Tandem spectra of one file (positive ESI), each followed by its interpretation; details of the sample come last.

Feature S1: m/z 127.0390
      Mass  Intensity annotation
   53.0029         33 C3HO+ (C3H6O2 lost)
   53.0393        380 C4H5+ (C2H2O3 lost)
   55.0185        189 C3H3O+ (C3H4O2 lost)
   57.0341         45 C3H5O+ (C3H2O2 lost)
   67.0549         36
   69.0341        999 C4H5O+ (C2H2O2 lost)
   71.0498        121 C4H7O+ (C2O2 lost)
   79.0548         56
   81.0341        910 C5H5O+ (CH2O2 lost)
   81.0704        150
   83.0132         79 C4H3O2+ (C2H4O lost)
   84.0450         27
   85.0289         74 C4H5O2+ (C2H2O lost)
   87.0683         38
   97.0288        172 C5H5O2+ (CH2O lost)
   99.0445        157 C5H7O2+ (CO lost)
  109.0287        743 C6H5O2+ (H2O lost)
  127.0391        975 C6H7O3+ precursor
Best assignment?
Level 3: related to the [M+H-H2O]+ ion of Monomethyl glutaric acid, COC(=O)CCCC(=O)O, with -H2 (-2.0157 Da). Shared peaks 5, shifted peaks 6. Ion formula C6H7O3+. The link is tentative. Retention time: 132 s.

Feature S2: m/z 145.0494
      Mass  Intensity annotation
   53.0393        121 C4H5+ (C2H4O4 lost)
   55.0185        225 C3H3O+ (C3H6O3 lost)
   57.0342        160 C3H5O+ (C3H4O3 lost)
   61.0291        143 C2H5O2+ (C4H4O2 lost)
   69.0341        718 C4H5O+ (C2H4O3 lost)
   71.0498        176 C4H7O+ (C2H2O3 lost)
   75.0267        386
   81.0340        142 C5H5O+ (CH2O2 + H2O lost)
   83.0133         88 C4H3O2+ (C2H6O2 lost)
   85.0289        999 C4H5O2+ (C2H4O2 lost)
   93.0371        545
   97.0288        266 C5H5O2+ (CH4O2 lost)
   99.0445        437 C5H7O2+ (CH2O2 lost)
  109.0287        102 C6H5O2+ (2 H2O lost)
  121.9937         55
  122.0194        144
  127.0392        162 C6H7O3+ (H2O lost)
  145.0495        151 C6H9O4+ precursor
What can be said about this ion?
Ion formula C6H9O4+; adduct and structure open. Estimated probability 1.00. Retention time: 132 s.

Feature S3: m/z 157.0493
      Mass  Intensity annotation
   55.0186        760   C3H3O+
   55.0549        824    C4H7+
   57.0342        360   C3H5O+
   67.0549        281 C5H7+ (C2H2O4 lost)
   69.0342        999 C4H5O+ (C3H4O3 lost)
   69.0705        562 C5H9+ (C2O4 lost)
   79.0548        280 C6H7+ (CH2O4 lost)
   83.0497        826 C5H7O+ (C2H2O3 lost)
   85.0290        676 C4H5O2+ (C3H4O2 lost)
   93.0703        486
   97.0288        350 C5H5O2+ (C2H4O2 lost)
   97.0653        651
  103.0546        232
  111.0443        418 C6H7O2+ (CH2O2 lost)
  130.0653        230
  139.0390        244 C7H7O3+ (H2O lost)
  139.0754        420
  157.0498        379 C7H9O4+ precursor
Annotation?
Ion formula C7H9O4+; adduct and structure open. Estimated probability 1.00. Retention time: 138 s.

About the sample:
Sample origin: Arabidopsis thaliana
Mass spectrometer: Q Exactive
Sample: method: C18 reverse phase, positive ESI, Q Exactive; genotype: wild type (Col); time: 6 h after wounding; setting: far-red enriched light; material: leaves; treatment: wounding; extract: methanol-water (1:1)
Data set: Athaliana WT mutant 0-6h positive mode
